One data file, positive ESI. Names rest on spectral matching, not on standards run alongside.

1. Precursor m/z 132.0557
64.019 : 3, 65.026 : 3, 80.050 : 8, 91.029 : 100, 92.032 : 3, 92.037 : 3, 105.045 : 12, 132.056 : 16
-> Composition C7H6N3+; not identified further. tR 0.4 min.
Peak assignments: 91.029 = C5H3N2+ (C2H3N lost); 105.045 = C6H5N2+ (HCN lost); 132.056 = C7H6N3+ precursor

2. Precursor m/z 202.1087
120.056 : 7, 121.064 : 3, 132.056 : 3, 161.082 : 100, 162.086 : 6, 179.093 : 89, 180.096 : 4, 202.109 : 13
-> Composition C10H12N5+; not identified further. tR 0.6 min.
Peak assignments: 120.056 = C6H6N3+ (C4H6N2 lost); 161.082 = C8H9N4+ (C2H3N lost); 202.109 = C10H12N5+ precursor

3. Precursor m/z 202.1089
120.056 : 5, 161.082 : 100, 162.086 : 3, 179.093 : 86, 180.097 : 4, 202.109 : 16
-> Composition C10H12N5+; not identified further. tR 0.2 min.
Peak assignments: 120.056 = C6H6N3+ (C4H6N2 lost); 161.082 = C8H9N4+ (C2H3N lost); 202.109 = C10H12N5+ precursor

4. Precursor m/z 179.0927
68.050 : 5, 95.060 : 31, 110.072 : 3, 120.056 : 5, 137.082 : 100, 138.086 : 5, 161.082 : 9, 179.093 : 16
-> Composition C8H11N4O+; not identified further. tR 0.4 min.
Peak assignments: 68.050 = C4H6N+; 95.060 = C5H7N2+ (C3H4N2O lost); 120.056 = C6H6N3+ (C2H5NO lost); 137.082 = C6H9N4+ (C2H2O lost); 161.082 = C8H9N4+ (H2O lost); 179.093 = C8H11N4O+ precursor

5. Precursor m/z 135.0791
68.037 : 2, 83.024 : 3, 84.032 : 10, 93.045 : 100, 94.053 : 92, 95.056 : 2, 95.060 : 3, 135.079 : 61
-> Unknown. tR 0.6 min.

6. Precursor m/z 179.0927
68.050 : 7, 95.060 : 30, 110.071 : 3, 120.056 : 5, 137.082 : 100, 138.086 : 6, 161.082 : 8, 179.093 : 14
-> Composition C8H11N4O+; not identified further. tR 0.8 min.
Peak assignments: 68.050 = C4H6N+; 95.060 = C5H7N2+ (C3H4N2O lost); 120.056 = C6H6N3+ (C2H5NO lost); 137.082 = C6H9N4+ (C2H2O lost); 161.082 = C8H9N4+ (H2O lost); 179.093 = C8H11N4O+ precursor

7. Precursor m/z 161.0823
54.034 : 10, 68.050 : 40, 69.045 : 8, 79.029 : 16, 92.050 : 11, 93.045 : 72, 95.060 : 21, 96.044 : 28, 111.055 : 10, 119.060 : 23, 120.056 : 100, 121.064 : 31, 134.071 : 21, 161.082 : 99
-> Composition C8H9N4+; not identified further. tR 0.5 min.
Peak assignments: 54.034 = C3H4N+; 68.050 = C4H6N+ (C4H3N3 lost); 69.045 = C3H5N2+ (C5H4N2 lost); 79.029 = C4H3N2+ (C4H6N2 lost); 92.050 = C6H6N+ (C2H3N3 lost); 93.045 = C5H5N2+ (C3H4N2 lost); 95.060 = C5H7N2+ (C3H2N2 lost); 119.060 = C7H7N2+ (CH2N2 lost); 120.056 = C6H6N3+ (C2H3N lost); 121.064 = C6H7N3+•; 134.071 = C7H8N3+ (HCN lost); 161.082 = C8H9N4+ precursor

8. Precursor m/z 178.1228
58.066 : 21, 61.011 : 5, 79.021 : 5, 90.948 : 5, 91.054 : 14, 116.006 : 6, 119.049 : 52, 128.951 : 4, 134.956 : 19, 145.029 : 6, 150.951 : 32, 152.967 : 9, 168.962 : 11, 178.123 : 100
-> C11H16NO+; most likely C11H15NO as [M+H]+. No structure assigned. tR 1.2 min.
Peak assignments: 58.066 = C3H8N+; 91.054 = C7H7+ (C4H9NO lost); 119.049 = C8H7O+ (C3H9N lost); 178.123 = C11H16NO+ precursor

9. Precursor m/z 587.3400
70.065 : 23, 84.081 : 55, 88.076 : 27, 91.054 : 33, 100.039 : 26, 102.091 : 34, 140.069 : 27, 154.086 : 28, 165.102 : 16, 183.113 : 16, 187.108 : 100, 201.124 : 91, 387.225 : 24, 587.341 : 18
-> Neutral formula C26H46N6O9 ([M+H]+); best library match desmethylenylnocardamine, SMILES O=C1CCC(=O)N(O)CCCCCNC(=O)CCC(=O)N(O)CCCCNC(=O)CCC(=O)N(O)CCCCCN1. Belongs to Phenylpropanoids and polyketides / Macrolactams. tR 1.1 min.
Peak assignments: 70.065 = C4H8N+; 84.081 = C5H10N+; 88.076 = C4H10NO+; 100.039 = C4H6NO2+; 102.091 = C5H12NO+; 140.069 = C5H8N4O+•; 154.086 = C8H12NO2+; 165.102 = C9H13N2O+; 183.113 = C9H15N2O2+; 187.108 = C8H15N2O3+; 201.124 = C9H17N2O3+; 387.225 = C17H31N4O6+; 587.341 = C26H47N6O9+ precursor

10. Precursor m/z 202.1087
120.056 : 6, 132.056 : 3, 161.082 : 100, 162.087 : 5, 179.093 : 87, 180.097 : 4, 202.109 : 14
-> Composition C10H12N5+; not identified further. tR 0.4 min.
Peak assignments: 120.056 = C6H6N3+ (C4H6N2 lost); 161.082 = C8H9N4+ (C2H3N lost); 202.109 = C10H12N5+ precursor

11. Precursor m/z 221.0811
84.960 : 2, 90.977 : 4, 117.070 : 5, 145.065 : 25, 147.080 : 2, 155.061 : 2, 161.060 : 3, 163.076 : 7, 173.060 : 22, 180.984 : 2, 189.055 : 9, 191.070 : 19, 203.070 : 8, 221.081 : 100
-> Composition C12H13O4+; not identified further. Class: Tetralins. tR 1.6 min.
Peak assignments: 117.070 = C9H9+; 145.065 = C10H9O+ (C2H4O3 lost); 147.080 = C10H11O+ (C2H2O3 lost); 161.060 = C10H9O2+ (C2H4O2 lost); 163.076 = C10H11O2+ (C2H2O2 lost); 173.060 = C11H9O2+ (CH4O2 lost); 189.055 = C11H9O3+ (CH4O lost); 191.070 = C11H11O3+ (CH2O lost); 203.070 = C12H11O3+ (H2O lost); 221.081 = C12H13O4+ precursor

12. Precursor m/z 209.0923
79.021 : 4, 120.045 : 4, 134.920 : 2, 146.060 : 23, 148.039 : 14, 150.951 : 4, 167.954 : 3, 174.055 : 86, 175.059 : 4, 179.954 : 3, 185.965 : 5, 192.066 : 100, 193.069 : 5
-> Composition C10H13N2O3+; not identified further. tR 1.0 min.
Peak assignments: 120.045 = C7H6NO+ (C3H7NO2 lost); 146.060 = C9H8NO+ (CH5NO2 lost); 148.039 = C8H6NO2+ (C2H7NO lost); 174.055 = C10H8NO2+ (H2O + NH3 lost); 192.066 = C10H10NO3+ (NH3 lost)

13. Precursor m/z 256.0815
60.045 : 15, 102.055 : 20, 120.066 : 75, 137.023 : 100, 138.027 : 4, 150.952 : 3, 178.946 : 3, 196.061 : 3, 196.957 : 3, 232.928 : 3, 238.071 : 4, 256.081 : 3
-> C11H13NO6, seen as [M+H]+. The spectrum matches methyl 2-[(2,3-dihydroxybenzoyl)amino]-3-hydroxypropanoate, COC(=O)C(CO)N=C(O)c1cccc(O)c1O (MSI level 2). (Benzene and substituted derivatives). tR 1.3 min.
Peak assignments: 60.045 = C2H6NO+; 102.055 = C4H8NO2+; 120.066 = C4H10NO3+; 137.023 = C7H5O3+; 238.071 = C11H12NO5+ (H2O lost); 256.081 = C11H14NO6+ precursor

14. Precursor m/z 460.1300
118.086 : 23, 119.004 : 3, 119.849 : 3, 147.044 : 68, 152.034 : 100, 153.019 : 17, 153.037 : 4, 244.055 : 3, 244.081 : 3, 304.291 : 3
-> Unknown. tR 1.7 min.

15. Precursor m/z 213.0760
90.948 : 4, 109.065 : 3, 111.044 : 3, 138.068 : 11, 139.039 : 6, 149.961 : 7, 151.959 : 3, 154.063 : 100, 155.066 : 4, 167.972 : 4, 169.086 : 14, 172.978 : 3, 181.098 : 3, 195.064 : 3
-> Level 2: 3,4,5-Trimethoxybenzoic acid | C10H12O5 | [M+H]+ | COc1cc(C(=O)O)cc(OC)c1OC. (Benzenoids > Benzene and substituted derivatives). tR 1.1 min.
Peak assignments: 109.065 = C7H9O+; 138.068 = C8H10O2+•; 139.039 = C7H7O3+ (C3H6O2 lost); 154.063 = C8H10O3+•; 169.086 = C9H13O3+ (CO2 lost)

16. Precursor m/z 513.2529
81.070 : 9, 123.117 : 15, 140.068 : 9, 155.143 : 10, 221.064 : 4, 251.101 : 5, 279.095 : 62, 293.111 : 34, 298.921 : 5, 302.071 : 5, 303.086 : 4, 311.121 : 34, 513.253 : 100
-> C21H38N4NaO9+; most likely C21H38N4O9 as [M+Na]+. No structure assigned. Class: Fatty Acyls. tR 1.4 min.
Chance of each structure for C21H38N4O9 [M+Na]+: 0.18 COC(=O)C(O)(CC(=O)NCCCCCN(O)C(C)=O)CC(=O)NCCCCCN(O)C(C)=O (in silico); 0.82 something else
Peak assignments: 81.070 = C6H9+; 123.117 = C9H15+; 155.143 = C10H19O+; 251.101 = C10H16N2NaO4+; 513.253 = C21H38N4NaO9+ precursor

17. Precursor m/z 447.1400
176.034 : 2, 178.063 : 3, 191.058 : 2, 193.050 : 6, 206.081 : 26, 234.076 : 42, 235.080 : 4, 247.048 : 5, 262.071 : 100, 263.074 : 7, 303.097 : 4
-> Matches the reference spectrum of Trichodermamide C. Formula C21H22N2O9, ion [M+H]+, structure COc1ccc2cc(N(C)C(=O)C3=NOC4C(O)C=CC(O)C4(O)C3)c(=O)oc2c1OC. Compound class: Coumarins and derivatives. tR 2.1 min.
Peak assignments: 176.034 = C9H6NO3+; 193.050 = C10H9O4+; 206.081 = C11H12NO3+; 234.076 = C12H12NO4+ from *N(C)c1cc2ccc(OC)c(OC)c2oc1=O; 262.071 = C13H12NO5+ from *C(=O)N(C)c1cc2ccc(OC)c(OC)c2oc1=O; 303.097 = C15H15N2O5+

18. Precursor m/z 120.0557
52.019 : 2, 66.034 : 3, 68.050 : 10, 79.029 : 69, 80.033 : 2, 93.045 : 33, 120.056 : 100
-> Composition C6H6N3+; not identified further. tR 0.7 min.
Peak assignments: 79.029 = C4H3N2+ (C2H3N lost); 93.045 = C5H5N2+ (HCN lost); 120.056 = C6H6N3+ precursor

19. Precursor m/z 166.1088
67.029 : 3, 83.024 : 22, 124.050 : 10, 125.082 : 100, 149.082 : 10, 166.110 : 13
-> Composition C7H12N5+; not identified further. tR 0.4 min.
Peak assignments: 125.082 = C5H9N4+ (C2H3N lost); 149.082 = C7H9N4+ (NH3 lost); 166.110 = C7H12N5+ precursor

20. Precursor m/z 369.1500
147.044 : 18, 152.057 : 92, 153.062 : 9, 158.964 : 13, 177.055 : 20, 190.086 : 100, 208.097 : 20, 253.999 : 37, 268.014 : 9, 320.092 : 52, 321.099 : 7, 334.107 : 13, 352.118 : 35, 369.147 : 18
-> No annotation. tR 1.6 min.

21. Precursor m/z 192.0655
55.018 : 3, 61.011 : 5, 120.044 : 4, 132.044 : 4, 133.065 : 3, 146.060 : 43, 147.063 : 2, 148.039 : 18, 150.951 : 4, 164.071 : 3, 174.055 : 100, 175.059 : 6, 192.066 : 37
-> Composition C10H10NO3+; not identified further. tR 1.2 min.
Peak assignments: 120.044 = C7H6NO+ (C3H4O2 lost); 146.060 = C9H8NO+ (CH2O2 lost); 148.039 = C8H6NO2+ (C2H4O lost); 174.055 = C10H8NO2+ (H2O lost); 192.066 = C10H10NO3+ precursor

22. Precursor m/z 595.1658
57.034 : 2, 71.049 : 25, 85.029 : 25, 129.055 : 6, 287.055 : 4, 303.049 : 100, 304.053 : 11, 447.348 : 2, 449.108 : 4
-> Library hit: Quercetin-3,7-O-alpha-L-dirhamnopyranoside; C27H30O15; [M+H]+; c1(O)cc(OC2OC(C)C(O)C(O)C2O)cc2oc(-c3ccc(O)c(O)c3)c(OC3OC(C)C(O)C(O)C3O)c(=O)c12. Stereochemistry is not determined. (Phenylpropanoids and polyketides > Flavonoids). tR 1.5 min.
Peak assignments: 57.034 = C3H5O+; 71.049 = C4H7O+; 85.029 = C4H5O2+; 129.055 = C6H9O3+; 287.055 = C15H11O6+; 303.049 = C15H11O7+

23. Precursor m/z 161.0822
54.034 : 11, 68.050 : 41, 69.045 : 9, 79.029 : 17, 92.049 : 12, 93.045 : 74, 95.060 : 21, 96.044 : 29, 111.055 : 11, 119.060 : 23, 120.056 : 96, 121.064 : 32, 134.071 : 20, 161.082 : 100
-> Composition C8H9N4+; not identified further. tR 0.4 min.
Peak assignments: 54.034 = C3H4N+; 68.050 = C4H6N+ (C4H3N3 lost); 69.045 = C3H5N2+ (C5H4N2 lost); 79.029 = C4H3N2+ (C4H6N2 lost); 92.049 = C6H6N+ (C2H3N3 lost); 93.045 = C5H5N2+ (C3H4N2 lost); 95.060 = C5H7N2+ (C3H2N2 lost); 119.060 = C7H7N2+ (CH2N2 lost); 120.056 = C6H6N3+ (C2H3N lost); 121.064 = C6H7N3+•; 134.071 = C7H8N3+ (HCN lost); 161.082 = C8H9N4+ precursor

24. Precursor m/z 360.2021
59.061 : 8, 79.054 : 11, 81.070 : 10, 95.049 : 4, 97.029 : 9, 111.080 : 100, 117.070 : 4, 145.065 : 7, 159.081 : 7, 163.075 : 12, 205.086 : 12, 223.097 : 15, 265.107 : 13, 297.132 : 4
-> C17H30NO7+; most likely C17H26O7 as [M+NH4]+. No structure assigned. tR 1.3 min.
Peak assignments: 79.054 = C6H7+; 81.070 = C6H9+; 97.029 = C5H5O2+; 111.080 = C7H11O+; 145.065 = C10H9O+; 159.081 = C11H11O+; 163.075 = C10H11O2+; 265.107 = C14H17O5+ (C3H13NO2 lost); 297.132 = C15H21O6+ (C2H9NO lost)

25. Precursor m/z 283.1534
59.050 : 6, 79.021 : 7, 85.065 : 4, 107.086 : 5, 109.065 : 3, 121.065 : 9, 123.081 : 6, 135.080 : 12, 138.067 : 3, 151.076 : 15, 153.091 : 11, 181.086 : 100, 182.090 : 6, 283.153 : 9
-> Composition C15H23O5+; not identified further. tR 1.2 min.
Peak assignments: 59.050 = C3H7O+; 85.065 = C5H9O+; 107.086 = C8H11+; 121.065 = C8H9O+; 123.081 = C8H11O+; 135.080 = C9H11O+; 151.076 = C9H11O2+; 153.091 = C9H13O2+; 181.086 = C10H13O3+; 283.153 = C15H23O5+ precursor

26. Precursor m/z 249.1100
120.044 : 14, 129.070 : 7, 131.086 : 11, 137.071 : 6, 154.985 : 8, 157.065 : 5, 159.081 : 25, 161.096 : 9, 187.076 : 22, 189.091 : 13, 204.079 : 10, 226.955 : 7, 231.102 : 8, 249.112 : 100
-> Composition C14H17O4+; not identified further. tR 1.1 min.
Peak assignments: 129.070 = C10H9+; 131.086 = C10H11+; 157.065 = C11H9O+ (C3H8O3 lost); 159.081 = C11H11O+ (C3H6O3 lost); 161.096 = C11H13O+ (C3H4O3 lost); 187.076 = C12H11O2+ (C2H6O2 lost); 189.091 = C12H13O2+ (C2H4O2 lost); 204.079 = C12H12O3+•; 231.102 = C14H15O3+ (H2O lost); 249.112 = C14H17O4+ precursor

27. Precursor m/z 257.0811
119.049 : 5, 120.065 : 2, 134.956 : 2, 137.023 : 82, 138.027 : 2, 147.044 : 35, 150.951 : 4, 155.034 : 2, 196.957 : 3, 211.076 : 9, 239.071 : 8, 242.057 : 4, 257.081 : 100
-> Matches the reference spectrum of isoliquiritigenin. Formula C15H12O4, ion [M+H]+, structure O=C(C=Cc1ccc(O)cc1)c1ccc(O)cc1O. Alternative with the same formula: Liquiritigenin (O=C1CC(c2ccc(O)cc2)Oc2cc(O)ccc21). (Linear 1,3-diarylpropanoids). tR 1.5 min.
Peak assignments: 119.049 = C8H7O+; 137.023 = C7H5O3+; 147.044 = C9H7O2+; 155.034 = C7H7O4+; 211.076 = C14H11O2+ (CH2O2 lost); 239.071 = C15H11O3+ (H2O lost); 257.081 = C15H13O4+ precursor

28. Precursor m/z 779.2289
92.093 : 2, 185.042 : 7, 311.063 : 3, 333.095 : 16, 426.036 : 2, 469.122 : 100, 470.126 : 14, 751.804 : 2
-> Not annotated. tR 2.1 min.

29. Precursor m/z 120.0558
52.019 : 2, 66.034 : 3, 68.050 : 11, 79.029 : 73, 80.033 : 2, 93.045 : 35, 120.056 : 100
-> Composition C6H6N3+; not identified further. tR 0.2 min.
Peak assignments: 66.034 = C4H4N+ (C2H2N2 lost); 79.029 = C4H3N2+ (C2H3N lost); 93.045 = C5H5N2+ (HCN lost); 120.056 = C6H6N3+ precursor

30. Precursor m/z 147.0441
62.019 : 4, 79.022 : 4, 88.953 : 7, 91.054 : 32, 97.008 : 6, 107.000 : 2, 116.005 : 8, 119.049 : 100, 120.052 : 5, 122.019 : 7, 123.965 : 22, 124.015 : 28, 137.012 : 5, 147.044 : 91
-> Composition C9H7O2+; not identified further. tR 1.3 min.
Peak assignments: 91.054 = C7H7+ (C2O2 lost); 119.049 = C8H7O+ (CO lost); 147.044 = C9H7O2+ precursor

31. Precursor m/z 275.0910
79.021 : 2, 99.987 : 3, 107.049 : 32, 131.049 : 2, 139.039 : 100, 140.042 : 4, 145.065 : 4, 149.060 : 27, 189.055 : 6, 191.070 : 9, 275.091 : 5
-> Formula C15H14O5, ion [M+H]+. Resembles Afzelechin (Oc1ccc(C2Oc3cc(O)cc(O)c3CC2O)cc1) but not peak for peak; possibly an isomer. Compound class: Phenylpropanoids and polyketides > Flavonoids. tR 1.4 min.
Peak assignments: 107.049 = C7H7O+; 139.039 = C7H7O3+; 145.065 = C10H9O+; 149.060 = C9H9O2+; 191.070 = C11H11O3+ (C4H4O2 lost); 275.091 = C15H15O5+ precursor

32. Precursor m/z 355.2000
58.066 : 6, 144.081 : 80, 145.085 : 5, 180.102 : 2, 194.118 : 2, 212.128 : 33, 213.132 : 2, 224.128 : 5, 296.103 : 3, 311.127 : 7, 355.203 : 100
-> [M+H]+, C21H26N2O3, COC(=O)C1C(O)CCC2CN3CCc4c([nH]c5ccccc45)C3CC21, Yohimbine [level 2] Stereochemistry is not determined. Belongs to Yohimbine alkaloids. tR 2.0 min.
Peak assignments: 144.081 = C10H10N+; 180.102 = C10H14NO2+; 194.118 = C11H16NO2+; 212.128 = C11H18NO3+; 224.128 = C12H18NO3+; 355.203 = C21H27N2O3+ precursor

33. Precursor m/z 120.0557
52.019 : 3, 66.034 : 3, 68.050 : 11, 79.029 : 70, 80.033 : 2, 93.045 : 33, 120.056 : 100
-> Composition C6H6N3+; not identified further. tR 0.4 min.
Peak assignments: 52.019 = C3H2N+ (C3H4N2 lost); 79.029 = C4H3N2+ (C2H3N lost); 93.045 = C5H5N2+ (HCN lost); 120.056 = C6H6N3+ precursor

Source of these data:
Acquired on: Q-Exactive plus
Dose: concentration level 1
Run type: standard
Method: MS1 resolution 17K, TOP4
Material: NIH standard mixture
Study: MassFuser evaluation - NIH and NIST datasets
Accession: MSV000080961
